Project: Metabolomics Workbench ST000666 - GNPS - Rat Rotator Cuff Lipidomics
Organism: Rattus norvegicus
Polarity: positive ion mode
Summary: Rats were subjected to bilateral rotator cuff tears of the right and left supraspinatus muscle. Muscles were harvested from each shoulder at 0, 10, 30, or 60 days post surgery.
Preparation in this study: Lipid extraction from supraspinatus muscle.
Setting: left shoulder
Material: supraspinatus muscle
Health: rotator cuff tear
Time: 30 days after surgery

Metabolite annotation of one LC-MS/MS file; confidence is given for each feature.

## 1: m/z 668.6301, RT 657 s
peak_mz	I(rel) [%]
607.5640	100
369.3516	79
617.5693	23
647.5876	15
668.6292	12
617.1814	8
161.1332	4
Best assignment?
CE 18:1, C45H78O2, [M+NH4]+; cholesteryl ester by its class-specific fragments.
Assigned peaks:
- 369.3516 = C27H45+
- 668.6292 = C45H82NO2+ (precursor)

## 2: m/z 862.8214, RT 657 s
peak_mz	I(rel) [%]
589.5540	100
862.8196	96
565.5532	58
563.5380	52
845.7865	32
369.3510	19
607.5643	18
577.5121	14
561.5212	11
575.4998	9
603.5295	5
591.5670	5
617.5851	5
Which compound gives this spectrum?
Ion formula C55H108NO5+; adduct and structure open. Likely class: Glycerolipids. Estimated probability 1.00.
Assigned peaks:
- 369.3510 = C27H45+
- 561.5212 = C37H69O3+
- 563.5380 = C37H71O3+
- 565.5532 = C37H73O3+
- 589.5540 = C39H73O3+
- 607.5643 = C39H75O4+
- 617.5851 = C41H77O3+
- 862.8196 = C55H108NO5+ (precursor)

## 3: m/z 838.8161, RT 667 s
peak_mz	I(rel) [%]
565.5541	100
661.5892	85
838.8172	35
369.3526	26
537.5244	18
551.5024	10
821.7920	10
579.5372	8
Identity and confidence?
Ion formula probably C53H108NO5+.
Assigned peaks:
- 369.3526 = C27H45+
- 537.5244 = C35H69O3+
- 565.5541 = C37H73O3+
- 821.7920 = C53H105O5+ (NH3 lost)
- 838.8172 = C53H108NO5+ (precursor)

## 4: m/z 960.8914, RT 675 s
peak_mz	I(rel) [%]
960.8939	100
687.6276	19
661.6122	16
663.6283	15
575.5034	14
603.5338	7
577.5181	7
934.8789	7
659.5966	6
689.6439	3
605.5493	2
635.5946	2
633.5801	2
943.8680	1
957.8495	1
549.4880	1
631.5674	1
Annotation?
Ion formula C61H118NO6+; adduct and structure open. Likely class: Glycerolipids. Estimated probability 1.00.
Assigned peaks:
- 549.4880 = C35H65O4+
- 575.5034 = C37H67O4+
- 577.5181 = C37H69O4+
- 603.5338 = C39H71O4+
- 605.5493 = C39H73O4+
- 633.5801 = C41H77O4+
- 635.5946 = C41H79O4+
- 659.5966 = C43H79O4+
- 661.6122 = C43H81O4+
- 663.6283 = C43H83O4+
- 687.6276 = C45H83O4+
- 689.6439 = C45H85O4+
- 934.8789 = C59H116NO6+ (C2H2 lost)
- 943.8680 = C61H115O6+ (NH3 lost)
- 960.8939 = C61H118NO6+ (precursor)

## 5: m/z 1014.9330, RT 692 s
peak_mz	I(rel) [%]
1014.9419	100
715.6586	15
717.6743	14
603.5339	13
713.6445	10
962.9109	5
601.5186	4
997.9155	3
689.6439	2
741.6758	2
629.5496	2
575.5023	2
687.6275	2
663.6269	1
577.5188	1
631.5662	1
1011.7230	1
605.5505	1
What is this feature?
Ion formula C65H124NO6+; adduct and structure open. Likely class: Glycerolipids. Estimated probability 0.99.
Assigned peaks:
- 575.5023 = C37H67O4+
- 577.5188 = C37H69O4+
- 601.5186 = C39H69O4+
- 603.5339 = C39H71O4+
- 629.5496 = C41H73O4+
- 631.5662 = C41H75O4+
- 663.6269 = C43H83O4+
- 687.6275 = C45H83O4+
- 689.6439 = C45H85O4+
- 713.6445 = C47H85O4+
- 715.6586 = C47H87O4+
- 717.6743 = C47H89O4+
- 741.6758 = C49H89O4+
- 962.9109 = C61H120NO6+ (C4H4 lost)
- 997.9155 = C65H121O6+ (NH3 lost)
- 1014.9419 = C65H124NO6+ (precursor)
